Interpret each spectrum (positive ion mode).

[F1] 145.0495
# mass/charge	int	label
99.0443	100.00	C5H7O2+ (loss of CH2O2)
71.0497	35.89	C4H7O+ (loss of C2H2O3)
127.0388	16.35	C6H7O3+ (loss of H2O)
81.0339	11.73	C5H5O+ (loss of CH2O2 + H2O)
145.0494	11.32	C6H9O4+ (precursor)
98.0603	9.61
85.0289	8.64	C4H5O2+ (loss of C2H4O2)
53.0393	8.56	C4H5+ (loss of C2H4O4)
55.0185	6.12	C3H3O+ (loss of C3H6O3)
100.0476	6.02
70.0657	5.26
57.0342	5.24	C3H5O+ (loss of C3H4O3)
118.0651	4.70
69.0340	3.90	C4H5O+ (loss of C2H4O3)
84.0448	3.72
91.0547	3.38
83.0497	3.29	C5H7O+ (loss of CH2O3)
128.0708	3.25
98.0967	2.77
83.0132	1.63
100.0761	1.59
86.0606	1.53
55.0549	1.38	C4H7+ (loss of C2H2O4)
97.0286	1.32	C5H5O2+ (loss of CH4O2)
143.0338	1.22
Interpretation: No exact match. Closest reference: Monomethyl glutaric acid, COC(=O)CCCC(=O)O ([M+H-H2O]+ 129.0546), shifted by +15.9949 (+O). Ion formula C6H9O4+. The link is tentative. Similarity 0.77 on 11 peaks. Observed at 0.0 min.

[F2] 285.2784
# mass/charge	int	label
57.0705	100.00	C4H9+
285.2780	63.72	C18H37O2+ (precursor)
71.0861	56.30	C5H11+
69.0704	40.87	C5H9+
85.1015	30.27	C6H13+
55.0549	29.15	C4H7+
83.0859	26.51	C6H11+
89.0600	24.80
95.0857	24.69	C7H11+ (loss of C11H26O2)
81.0703	21.97	C6H9+
103.0756	21.13	C5H11O2+ (loss of C13H26)
105.0701	16.66
67.0548	15.49	C5H7+
93.0702	12.57	C7H9+ (loss of C11H28O2)
97.1015	12.38	C7H13+ (loss of C11H24O2)
109.1013	11.49	C8H13+ (loss of C10H24O2)
107.0858	10.53	C8H11+ (loss of C10H26O2)
121.1014	9.99	C9H13+ (loss of C9H24O2)
79.0547	9.95	C6H7+
69.9036	9.38
131.0855	9.33
135.1167	9.02	C10H15+ (loss of C8H22O2)
91.0545	8.74
97.0651	8.22	C6H9O+ (loss of C12H28O)
117.0911	7.36	C6H13O2+ (loss of C12H24)
113.0597	6.92
111.0805	6.48	C7H11O+ (loss of C11H26O)
117.0701	5.95
119.0854	5.39
145.1009	5.30
269.2258	5.29
139.1115	5.26	C9H15O+ (loss of C9H22O)
123.1169	4.90	C9H15+ (loss of C9H22O2)
83.0495	4.88	C5H7O+
71.0497	4.87	C4H7O+
157.1008	4.64
Interpretation: Composition C18H37O2+; not identified further. Observed at 0.0 min.

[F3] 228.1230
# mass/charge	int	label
228.1226	100.00	C11H18NO4+ (precursor)
67.0548	61.28	C5H7+ (loss of C6H11NO4)
69.0705	60.50	C5H9+ (loss of C6H9NO4)
57.0706	47.85	C4H9+ (loss of C7H9NO4)
55.0549	45.58	C4H7+ (loss of C7H11NO4)
109.1014	42.50	C8H13+ (loss of C3H5NO4)
83.0859	37.43	C6H11+ (loss of C5H7NO4)
81.0703	36.13	C6H9+ (loss of C5H9NO4)
95.0858	31.96	C7H11+ (loss of C4H7NO4)
84.0813	24.48	C5H10N+ (loss of C6H8O4)
71.0861	24.46	C5H11+ (loss of C6H7NO4)
97.1015	23.68	C7H13+ (loss of C4H5NO4)
91.0546	21.91	C7H7+ (loss of C4H11NO4)
79.0547	19.32	C6H7+ (loss of C5H11NO4)
93.0702	17.96	C7H9+ (loss of C4H9NO4)
96.0810	16.66	C6H10N+ (loss of C5H8O4)
105.0702	15.33	C8H9+ (loss of C3H9NO4)
182.0962	15.09
107.0857	13.79	C8H11+ (loss of C3H7NO4)
131.0855	13.17
126.0913	13.09	C7H12NO+ (loss of C4H6O3)
57.0342	12.99	C3H5O+ (loss of C8H13NO3)
117.0701	11.88	C9H9+ (loss of C2H9NO4)
85.1016	11.42
70.0657	11.32	C4H8N+ (loss of C7H10O4)
173.1166	11.18
86.0970	11.14	C5H12N+ (loss of C6H6O4)
168.1019	10.90
83.0495	10.82	C5H7O+ (loss of C6H11NO3)
81.0338	10.34
119.0859	10.18
71.0497	10.13	C4H7O+ (loss of C7H11NO3)
95.0494	9.91	C6H7O+ (loss of C5H11NO3)
121.1014	9.80
98.0967	9.44	C6H12N+ (loss of C5H6O4)
69.0341	8.87	C4H5O+ (loss of C7H13NO3)
Interpretation: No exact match. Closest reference: 5-(4-methyl-5-oxo-2H-furan-3-yl)pentanoic acid, CC1=C(CCCCC(=O)O)COC1=O ([M+H]+ 199.0965), shifted by +29.0265 (+CH3N). That gives C11H17NO4 ([M+H]+). Treat the relationship as a lead only. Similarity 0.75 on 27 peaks. Observed at 0.1 min.

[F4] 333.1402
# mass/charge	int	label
333.1395	100.00	C12H21N4O7+ (precursor)
136.0617	87.74	C4H10NO4+ (loss of C8H11N3O3)
70.0657	58.06	C4H8N+
115.0867	33.40	C5H11N2O+
88.0397	24.61	C3H6NO2+
158.0810	19.47	C7H12NO3+ (loss of C5H9N3O4)
84.0812	18.96	C5H10N+
116.0707	18.48	C5H10NO2+
81.0340	15.84	C5H5O+
86.0968	11.90	C5H12N+
84.0449	10.66	C4H6NO+
201.0869	10.00	C8H13N2O4+ (loss of C4H8N2O3)
114.0551	9.09	C5H8NO2+
72.0813	9.06	C4H10N+
159.0757	8.53
157.0970	8.47	C7H13N2O2+ (loss of C5H8N2O5)
98.9844	8.21
112.0757	6.84	C6H10NO+
113.0712	6.78	C5H9N2O+
71.0497	6.25	C4H7O+
134.0448	6.02	C4H8NO4+ (loss of C8H13N3O3)
85.0288	5.94	C4H5O2+
74.0241	5.93	C2H4NO2+
132.1019	5.26	C6H14NO2+
129.1022	4.88	C6H13N2O+
130.0500	4.82	C5H8NO3+
147.1124	4.81	C6H15N2O2+ (loss of C6H6N2O5)
175.1073	4.29	C7H15N2O3+ (loss of C5H6N2O4)
130.0864	4.19	C6H12NO2+
200.1031	4.11	C8H14N3O3+ (loss of C4H7NO4)
60.0451	4.11	C2H6NO+
158.0925	3.74	C6H12N3O2+ (loss of C6H9NO5)
137.0455	3.69
137.0652	3.47
118.0862	3.37
114.0915	3.35
Interpretation: Ion C12H21N4O7+, likely [M+H]+ of C12H20N4O7; structure open. Observed at 0.4 min.
Structure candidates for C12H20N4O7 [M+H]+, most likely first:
- CC(=O)NC(CCCNC(=N)NC(CC(=O)O)C(=O)O)C(=O)O (in silico) 0.22
- not listed 0.78

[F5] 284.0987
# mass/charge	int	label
152.0565	100.00	C5H6N5O+ (loss of C5H8O4)
153.0406	35.11	C5H5N4O2+ (loss of C5H9NO3)
137.0457	11.47
153.0597	5.01
135.0301	3.74	C5H3N4O+ (loss of C5H11NO4)
110.0349	3.71	C4H4N3O+ (loss of C6H10N2O4)
57.0342	3.43
133.0494	3.06
136.0141	3.03
70.0657	2.98
85.0287	2.66
154.0250	2.48
136.0617	2.11
73.0289	2.04
115.0392	1.91
69.0341	1.75
55.0185	1.72
84.0447	1.62
150.0771	1.56
97.0289	1.47
86.0968	1.41
69.0705	1.32
84.0811	1.26
154.0442	1.25
110.0714	1.16
128.0455	1.15	C4H6N3O2+ (loss of C6H8N2O3)
Interpretation: Tentative: Guanosine (C10H13N5O5, [M+H]+), Nc1nc2c(ncn2C2OC(CO)C(O)C2O)c(=O)[nH]1, or a close isomer. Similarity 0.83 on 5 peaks. Observed at 0.4 min.

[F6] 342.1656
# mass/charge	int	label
342.1651	100.00	C15H24N3O6+ (precursor)
110.0714	63.62	C5H8N3+
296.1596	35.82	C14H22N3O4+ (loss of CH2O2)
70.0657	23.39	C4H8N+
86.0968	22.58	C5H12N+
104.1072	19.78	C5H14NO+
95.0606	17.70	C5H7N2+
137.0456	14.39	C4H9O5+
81.0703	13.60	C6H9+
85.0287	11.68	C4H5O2+
184.0733	10.84	C9H12O4+•
83.0608	10.80	C4H7N2+
132.1018	10.08	C6H14NO2+
79.0547	9.81	C6H7+
326.1216	9.75
84.0448	9.66	C4H6NO+
156.0765	9.25	C6H10N3O2+ (loss of C9H14O4)
84.0812	8.87	C5H10N+
91.0545	8.56	C7H7+
67.0548	8.37	C5H7+
251.1381	7.28	C13H19N2O3+ (loss of C2H5NO3)
137.0595	7.08	C8H9O2+
97.0287	6.62	C5H5O2+
109.0648	6.20	C7H9O+
93.0451	6.20	C5H5N2+
81.0340	6.19	C5H5O+
130.0497	6.06	C5H8NO3+
113.0598	5.87	C6H9O2+
72.0812	5.86	C4H10N+
93.0701	5.66	C7H9+
278.1494	5.40	C14H20N3O3+ (loss of CH2O2 + H2O)
124.9997	5.39
311.2367	5.36
119.0856	5.31	C9H11+
116.0706	5.23	C5H10NO2+
127.0313	5.20
Interpretation: Best ion formula, uncertain: C15H24N3O6+. Observed at 0.5 min.
Structure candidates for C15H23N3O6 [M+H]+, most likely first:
- COC1CC(C(=O)NC(Cc2cnc[nH]2)C(=O)O)CC(OC)C1O (in silico) 0.11
- not listed 0.89

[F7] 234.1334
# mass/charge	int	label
118.0863	100.00	C5H12NO2+ (loss of C5H8O3)
85.0288	58.11	C4H5O2+ (loss of C6H15NO3)
86.0968	49.83	C5H12N+ (loss of C5H8O5)
188.1280	43.55	C9H18NO3+ (loss of CH2O2)
150.0582	40.55
133.0317	39.11
104.0530	34.55
72.0813	34.40	C4H10N+ (loss of C6H10O5)
56.0502	34.18	C3H6N+ (loss of C7H14O5)
216.1225	30.76	C10H18NO4+ (loss of H2O)
84.0812	28.83	C5H10N+ (loss of C5H10O5)
234.1316	27.34	C10H20NO5+ (precursor)
70.0657	22.50	C4H8N+ (loss of C6H12O5)
74.0606	16.56	C3H8NO+ (loss of C7H12O4)
232.1539	15.30
61.0113	15.06
128.1071	14.37	C7H14NO+ (loss of C3H6O4)
84.0448	14.33	C4H6NO+ (loss of C6H14O4)
193.9299	12.95
214.1436	12.73
81.0339	12.55	C5H5O+ (loss of C5H15NO4)
102.0552	12.30	C4H8NO2+ (loss of C6H12O3)
105.0700	11.71	C8H9+ (loss of C2H11NO5)
132.1019	11.43	C6H14NO2+ (loss of C4H6O3)
232.1174	11.38
123.0443	9.80	C7H7O2+ (loss of C3H13NO3)
211.9401	8.95
170.1175	8.80	C9H16NO2+ (loss of CH2O2 + H2O)
88.0397	8.67	C3H6NO2+ (loss of C7H14O3)
188.9243	8.53
97.0287	7.95	C5H5O2+ (loss of C5H15NO3)
174.1125	7.91	C8H16NO3+ (loss of C2H4O2)
91.0545	7.82	C7H7+ (loss of C3H13NO5)
69.0704	7.81	C5H9+ (loss of C5H11NO5)
86.0604	7.64	C4H8NO+ (loss of C6H12O4)
121.0648	7.60	C8H9O+ (loss of C2H11NO4)
Interpretation: Ion C10H20NO5+, likely [M+H]+ of C10H19NO5; structure open. Likely class: Carboxylic acids and derivatives. Observed at 0.5 min.
Structure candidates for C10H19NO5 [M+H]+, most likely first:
- CC(C)CC(NC(C(=O)O)C(C)O)C(=O)O 0.11
- not listed 0.89

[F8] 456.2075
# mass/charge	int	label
276.1434	100.00	C12H22NO6+ (loss of C6H12O6)
86.0968	71.68	C5H12N+
438.1960	50.54	C18H32NO11+ (loss of H2O)
132.1019	45.31	C6H14NO2+
85.0288	43.31	C4H5O2+
70.0657	40.48	C4H8N+
258.1328	39.99	C12H20NO5+ (loss of C6H14O7)
230.1382	32.32	C11H20NO4+
97.0287	25.66	C5H5O2+
88.0396	22.31	C3H6NO2+
84.0812	19.23	C5H10N+
69.0341	19.09	C4H5O+
120.0808	18.76	C8H10N+
110.0714	18.15
81.0340	16.04	C5H5O+
277.1465	14.86
210.1124	14.62	C11H16NO3+
137.0456	13.83	C4H9O5+
185.0978	12.61
212.1271	12.09
439.1989	12.02
84.0447	11.98	C4H6NO+
104.1073	11.95	C5H14NO+
326.0468	11.93	C10H14O12+•
184.0734	10.83	C9H12O4+•
127.0406	10.66
74.0065	10.64
130.0498	10.34	C5H8NO3+
166.0857	9.17	C9H12NO2+
127.0305	8.69
112.0504	8.05
129.1022	8.01
116.0706	7.81	C5H10NO2+
128.1071	7.77	C7H14NO+
164.1068	7.39	C10H14NO+
177.0324	7.29
Interpretation: Ion C18H34NO12+, likely [M+H]+ of C18H33NO12; structure open. Observed at 0.5 min.
Structure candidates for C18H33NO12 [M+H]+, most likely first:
- CC(C)CC(NCC1(O)OC(CO)C(OC2OC(CO)C(O)C(O)C2O)C1O)C(=O)O 0.10
- CC(C)CC(NCC1(O)OCC(O)C(OC2OC(CO)C(O)C(O)C2O)C1O)C(=O)O 0.08
- not listed 0.82

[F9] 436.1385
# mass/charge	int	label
111.0442	100.00	C6H7O2+
76.0220	48.05	C2H6NS+
289.0846	40.80	C11H17N2O5S+ (loss of C5H9NO4)
179.0482	39.65	C5H11N2O3S+
120.0807	34.16	C8H10N+
83.0496	33.35	C5H7O+
162.0216	32.71
84.0448	31.84	C4H6NO+
130.0498	24.22	C5H8NO3+
166.0861	22.95	C9H12NO2+
307.0947	21.63	C11H19N2O6S+ (loss of C5H7NO3)
271.0738	18.32	C11H15N2O4S+ (loss of C5H11NO5)
204.0690	18.27	C8H14NO3S+
161.0264	17.48
116.0164	16.74	C4H6NOS+
70.0656	14.89	C4H8N+
168.0477	13.05	C8H10NOS+
129.0546	11.25	C6H9O3+
418.1265	11.09	C16H24N3O8S+ (loss of H2O)
84.0812	10.00	C5H10N+
144.0111	9.18	C5H6NO2S+
87.0267	8.19	C4H7S+
55.0185	7.85	C3H3O+
58.9956	7.56	C2H3S+
436.1351	7.48	C16H26N3O9S+ (precursor)
110.0714	7.45	C5H8N3+
308.0918	7.17	C10H18N3O6S+ (loss of C6H8O3)
129.0658	7.14	C5H9N2O2+
55.0549	6.67	C4H7+
81.0340	6.65	C5H5O+
343.0952	6.57	C14H19N2O6S+ (loss of C2H7NO3)
177.0326	6.15	C5H9N2O3S+
112.0502	5.94
86.0967	5.76	C5H12N+
137.0457	5.51
142.0320	5.25	C6H8NOS+
Interpretation: Ion C16H26N3O9S+, likely [M+H]+ of C16H25N3O9S; structure open. Likely class: Carboxylic acids and derivatives. Observed at 0.7 min.

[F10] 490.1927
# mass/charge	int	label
120.0807	100.00	C8H10N+
310.1278	68.99	C15H20NO6+ (loss of C6H12O6)
166.0861	53.03	C9H12NO2+
70.0656	29.15	C4H8N+
85.0287	27.20	C4H5O2+
84.0811	24.41	C5H10N+
472.1804	23.52	C21H30NO11+ (loss of H2O)
292.1169	22.13	C15H18NO5+ (loss of C6H14O7)
132.0809	19.01	C9H10N+
84.0448	17.61	C4H6NO+
97.0285	17.61	C5H5O2+
86.0968	16.78	C5H12N+
129.1022	14.33
184.0727	13.95	C9H12O4+•
69.0340	13.82	C4H5O+
107.0495	13.61	C7H7O+
264.1227	12.93	C14H18NO4+
81.0338	12.89	C5H5O+
153.0406	10.30	C4H9O6+
91.0548	9.77	C7H7+
76.0222	9.51
311.1304	9.21
363.1216	8.75
167.0701	8.51	C9H11O3+
179.0483	8.39
72.0815	8.31	C4H10N+
244.0962	7.65	C14H14NO3+
136.0617	7.45	C4H10NO4+
246.1113	7.29
104.1072	7.12	C5H14NO+
130.0495	6.78	C5H8NO3+
103.0546	6.77	C8H7+
345.1109	6.34
112.0507	6.32
121.0843	6.20
148.0603	5.98	C5H10NO4+
Interpretation: Ion C21H32NO12+, likely [M+H]+ of C21H31NO12; structure open. Observed at 0.7 min.

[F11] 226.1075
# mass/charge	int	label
226.1065	100.00	C11H16NO4+ (precursor)
70.0657	73.39	C4H8N+ (loss of C7H8O4)
84.0812	61.72	C5H10N+ (loss of C6H6O4)
67.0548	54.98	C5H7+ (loss of C6H9NO4)
84.0448	44.17	C4H6NO+ (loss of C7H10O3)
95.0859	43.99	C7H11+ (loss of C4H5NO4)
69.0704	42.82	C5H9+ (loss of C6H7NO4)
208.0966	42.50	C11H14NO3+ (loss of H2O)
81.0704	40.14	C6H9+ (loss of C5H7NO4)
79.0547	39.67	C6H7+ (loss of C5H9NO4)
85.0289	38.99	C4H5O2+ (loss of C7H11NO2)
81.0340	37.79	C5H5O+ (loss of C6H11NO3)
105.0701	33.42	C8H9+ (loss of C3H7NO4)
93.0702	33.15	C7H9+ (loss of C4H7NO4)
69.0342	33.11	C4H5O+ (loss of C7H11NO3)
55.0549	32.79	C4H7+ (loss of C7H9NO4)
97.0288	30.71	C5H5O2+ (loss of C6H11NO2)
86.0968	29.83	C5H12N+ (loss of C6H4O4)
91.0546	29.47	C7H7+ (loss of C4H9NO4)
95.0495	27.73	C6H7O+ (loss of C5H9NO3)
56.9655	27.61
97.0649	27.34	C6H9O+ (loss of C5H7NO3)
120.0808	26.44	C8H10N+ (loss of C3H6O4)
180.1013	26.34	C10H14NO2+ (loss of CH2O2)
113.9637	26.22
162.0910	24.63	C10H12NO+ (loss of CH2O2 + H2O)
83.0496	23.77	C5H7O+ (loss of C6H9NO3)
224.1265	23.58
210.1124	23.49
71.0498	23.27	C4H7O+ (loss of C7H9NO3)
55.0186	23.03	C3H3O+ (loss of C8H13NO3)
109.1013	22.90	C8H13+ (loss of C3H3NO4)
116.0707	22.77	C5H10NO2+ (loss of C6H6O2)
137.0457	22.38
96.0809	22.24	C6H10N+ (loss of C5H6O4)
57.0705	21.52	C4H9+ (loss of C7H7NO4)
Interpretation: Best ion formula, uncertain: C11H16NO4+. Observed at 0.8 min.

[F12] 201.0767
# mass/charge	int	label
188.0703	100.00	C9H8N4O+•
146.0598	79.79	C9H8NO+ (loss of CHN3)
60.0450	34.23
118.0651	29.52	C8H8N+ (loss of C2HN3O)
144.0806	16.83
159.0915	8.66
132.0807	8.41
72.0813	7.45
170.0598	6.18
156.1380	4.28
143.0727	3.85
86.0968	3.26
142.0650	3.19
85.0287	3.03
84.0448	2.61
130.0650	2.60
126.0549	2.23
117.0697	2.17
115.0541	1.64
97.0287	1.54
132.1017	1.50
99.0442	1.43
160.0753	1.39
81.0339	1.38
145.0494	1.37
74.0241	1.35
91.0545	1.33
55.0549	1.31
70.0657	1.21
Interpretation: Formula only (level 4): C10H8N4O, [M+H]+. Observed at 0.9 min.

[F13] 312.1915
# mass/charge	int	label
312.1911	100.00	C15H26N3O4+ (precursor)
110.0714	59.57	C5H8N3+
266.1857	37.92	C14H24N3O2+ (loss of CH2O2)
95.0607	13.13	C5H7N2+
84.0812	11.77	C5H10N+
221.1645	9.84
91.0545	8.86
83.0608	8.73	C4H7N2+
70.0657	8.15	C4H8N+
156.0766	7.85	C6H10N3O2+ (loss of C9H16O2)
69.0704	7.29
55.0550	5.49	C4H7+
140.0703	5.48
248.1749	5.27	C14H22N3O+ (loss of CH2O2 + H2O)
267.1912	5.04
67.0548	4.86
95.0857	4.73
93.0450	4.31	C5H5N2+
81.0703	4.24	C6H9+
84.0449	4.20	C4H6NO+
57.0706	4.07
71.0861	3.61
83.0496	3.35
86.0967	3.22	C5H12N+
294.1814	3.19
133.0760	3.06
93.0702	2.99
149.0233	2.97
79.0548	2.94
107.0606	2.91
251.1754	2.76	C14H23N2O2+ (loss of CH3NO2)
72.0813	2.73	C4H10N+
111.0748	2.66
112.0871	2.63	C5H10N3+
97.0652	2.10
82.0530	1.95
Interpretation: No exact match. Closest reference: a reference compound, CCCCCCCCC(=O)NC(Cc1c[nH]cn1)C(=O)O ([M+H]+ 296.1969), shifted by +15.9949 (+O). So [M+H]+ of C15H25N3O4. The formula is firmer than the structure. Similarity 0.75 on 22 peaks. Observed at 1.9 min.

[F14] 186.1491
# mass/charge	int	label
109.1013	100.00	C8H13+ (loss of C2H7NO2)
85.0288	93.90	C4H5O2+ (loss of C6H15N)
114.0551	83.64	C5H8NO2+ (loss of C5H12)
126.0550	65.62
60.0451	49.58	C2H6NO+ (loss of C8H14O)
186.1486	49.05	C10H20NO2+ (precursor)
84.9601	43.36
168.1380	39.89	C10H18NO+ (loss of H2O)
95.0494	37.82	C6H7O+ (loss of C4H13NO)
84.0448	31.13	C4H6NO+ (loss of C6H14O)
140.0704	30.25
151.1115	27.91	C10H15O+ (loss of H2O + NH3)
67.0548	26.66	C5H7+ (loss of C5H13NO2)
56.9655	21.23
69.0704	19.38	C5H9+ (loss of C5H11NO2)
81.0703	17.19	C6H9+ (loss of C4H11NO2)
112.0758	15.20	C6H10NO+ (loss of C4H10O)
116.9720	15.14
79.0547	14.14	C6H7+ (loss of C4H13NO2)
142.1226	13.87	C8H16NO+ (loss of C2H4O)
86.0967	13.37	C5H12N+ (loss of C5H8O2)
70.0657	12.49	C4H8N+ (loss of C6H12O2)
98.0603	11.92	C5H8NO+ (loss of C5H12O)
71.0497	11.85	C4H7O+ (loss of C6H13NO)
146.0600	11.81
114.9564	11.68
139.1115	11.42	C9H15O+ (loss of CH5NO)
93.0702	11.29	C7H9+ (loss of C3H11NO2)
95.0858	11.04	C7H11+ (loss of C3H9NO2)
57.0342	10.94	C3H5O+ (loss of C7H15NO)
55.0549	10.87	C4H7+ (loss of C6H13NO2)
140.1431	10.52	C9H18N+ (loss of CH2O2)
117.9801	10.47
107.0857	9.33	C8H11+ (loss of C2H9NO2)
83.0496	9.19	C5H7O+ (loss of C5H13NO)
72.0813	9.05	C4H10N+ (loss of C6H10O2)
Interpretation: Composition C10H20NO2+; not identified further. Observed at 2.0 min.

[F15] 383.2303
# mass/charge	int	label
70.0657	100.00	C4H8N+
127.0865	33.03	C6H11N2O+
155.0812	23.78	C7H11N2O2+
110.0714	23.05	C5H8N3+
86.0968	21.69	C5H12N+
84.0812	18.69	C5H10N+
72.0813	17.37	C4H10N+
84.0448	12.87	C4H6NO+
129.1021	10.97	C6H13N2O+
120.0808	9.55	C8H10N+
156.0756	7.25
229.1540	6.19	C11H21N2O3+ (loss of C7H10N2O2)
383.2306	6.02	C18H31N4O5+ (precursor)
116.0707	5.93	C5H10NO2+
130.0498	5.90	C5H8NO3+
95.0606	4.42	C5H7N2+
184.0729	4.10	C7H10N3O3+ (loss of C11H21NO2)
71.0689	4.02
104.1073	3.93
55.0549	3.71
56.0501	3.68
127.0324	3.59
136.0757	3.25
91.0546	3.21
252.1336	3.18
69.0704	3.02
79.0547	2.91
281.1302	2.90
340.2047	2.89
81.0339	2.80
147.0762	2.67
83.0609	2.59
102.0551	2.56
67.0547	2.51
93.0702	2.50
143.1177	2.35
Interpretation: Ion C18H31N4O5+, likely [M+H]+ of C18H30N4O5; structure open. Likely class: Polypeptides. Observed at 2.2 min.

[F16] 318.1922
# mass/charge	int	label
70.0657	100.00	C4H8N+
86.0968	79.35	C5H12N+
72.0813	76.27	C4H10N+
85.0288	64.70	C4H5O2+
84.0812	37.21	C5H10N+
159.1125	33.11
318.1905	26.39	C15H28NO6+ (precursor)
187.1076	25.15
116.0706	23.68	C5H10NO2+
120.0808	21.89	C8H10N+ (loss of C7H18O6)
84.0449	21.73	C4H6NO+
91.0545	21.31	C7H7+
132.1017	21.29	C6H14NO2+ (loss of C9H14O4)
79.0547	20.12	C6H7+
93.0702	19.26	C7H9+
137.0595	19.01	C8H9O2+ (loss of C7H19NO4)
81.0703	17.30	C6H9+
109.1013	16.96	C8H13+
67.0548	16.47	C5H7+
110.0715	16.11
81.0339	15.43	C5H5O+
55.0549	15.15	C4H7+
129.1022	14.34
60.0450	14.32	C2H6NO+
127.0864	14.28
137.0456	13.27	C4H9O5+ (loss of C11H19NO)
69.0704	13.24	C5H9+
60.0814	12.66	C3H10N+
105.0700	12.02	C8H9+
95.0858	11.78	C7H11+
219.1334	11.30
119.0857	11.23	C9H11+ (loss of C6H17NO6)
316.2109	11.13
135.0803	10.78	C9H11O+ (loss of C6H17NO5)
83.0860	10.62	C6H11+
157.0861	10.06	C8H13O3+ (loss of C7H15NO3)
Interpretation: Level 3: CAR 8:1;O2 | C15H27NO6 | [M+H]+. The places of the oxygens and of any double bond are not determined. Observed at 2.2 min.

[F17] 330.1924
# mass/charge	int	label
70.0657	100.00	C4H8N+
72.0813	91.85	C4H10N+
85.0288	48.63	C4H5O2+
86.0968	47.29	C5H12N+
330.1913	43.14	C16H28NO6+ (precursor)
151.0753	34.94	C9H11O2+ (loss of C7H17NO4)
84.0812	34.20	C5H10N+
123.0804	25.93	C8H11O+
84.0448	25.00	C4H6NO+
171.1490	23.74
199.1440	19.68
79.0547	17.63	C6H7+
81.0703	17.30	C6H9+
137.0457	17.02
81.0340	16.03	C5H5O+
67.0548	15.81	C5H7+
95.0858	14.07	C7H11+
91.0545	13.94	C7H7+
130.0497	13.34	C5H8NO3+
60.0814	12.87	C3H10N+
93.0701	12.78	C7H9+
169.1334	11.91
116.0707	11.32	C5H10NO2+
55.0549	10.93	C4H7+
130.0865	10.92	C6H12NO2+
105.0700	10.77	C8H9+
69.0704	10.52	C5H9+
147.1125	10.36
120.0810	9.64	C8H10N+
109.0650	9.54	C7H9O+
129.1020	9.45
131.0853	9.28	C10H11+ (loss of C6H17NO6)
173.1283	9.08
95.0495	8.83	C6H7O+
201.1230	8.66
104.1072	8.65	C5H14NO+
Interpretation: Fragments are those of a acylcarnitine. Mass fits CAR 9:2;O2, C16H27NO6, as [M+H]+. Observed at 2.3 min.

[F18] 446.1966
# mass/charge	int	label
76.0220	100.00	C2H6NS+
179.0482	85.64	C5H11N2O3S+
139.1116	68.55	C9H15O+
308.0901	50.29	C10H18N3O6S+ (loss of C9H14O)
162.0217	44.43	C5H8NO3S+
84.0448	35.84	C4H6NO+
83.0495	26.42	C5H7O+
116.0165	24.15	C4H6NOS+
233.0585	22.27
130.0498	20.50	C5H8NO3+
58.9956	14.58	C2H3S+
144.0112	13.49	C5H6NO2S+
86.0968	12.43
70.0657	11.78
142.0320	11.30	C6H8NOS+
79.0547	9.05	C6H7+
93.0702	9.05
55.0549	8.14
84.0811	5.97
309.0930	5.69
140.1150	5.43
245.0587	4.70
72.0813	4.59
67.0547	4.53	C5H7+
95.0857	4.52	C7H11+
69.0704	4.07	C5H9+
97.0651	3.92	C6H9O+
170.0269	3.86	C7H8NO2S+
180.0517	3.69
69.0340	3.49	C4H5O+
81.0704	3.33	C6H9+
57.0342	3.31
120.0807	3.22
291.0627	3.07
86.9900	2.96	C3H3OS+
104.1071	2.93
Interpretation: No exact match. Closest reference: a known compound, CC(C)=CCCC(C)=CCNC(CCC(=O)NC(CS)C(=O)NCC(=O)O)C(=O)O ([M+H]+ 444.2163), shifted by +1.9793 (+O -CH2). So [M+H]+ of C19H31N3O7S. Treat the relationship as a lead only. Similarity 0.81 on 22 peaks. Observed at 2.3 min.

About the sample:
Source: Mus musculus
Acquired on: Q Exactive Plus
Health: acute Chagas disease
Material: liver
Method: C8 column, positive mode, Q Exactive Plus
Strain: C3H/HeJ
Time: 17 days after infection
Treatment: infected, benznidazole
Title: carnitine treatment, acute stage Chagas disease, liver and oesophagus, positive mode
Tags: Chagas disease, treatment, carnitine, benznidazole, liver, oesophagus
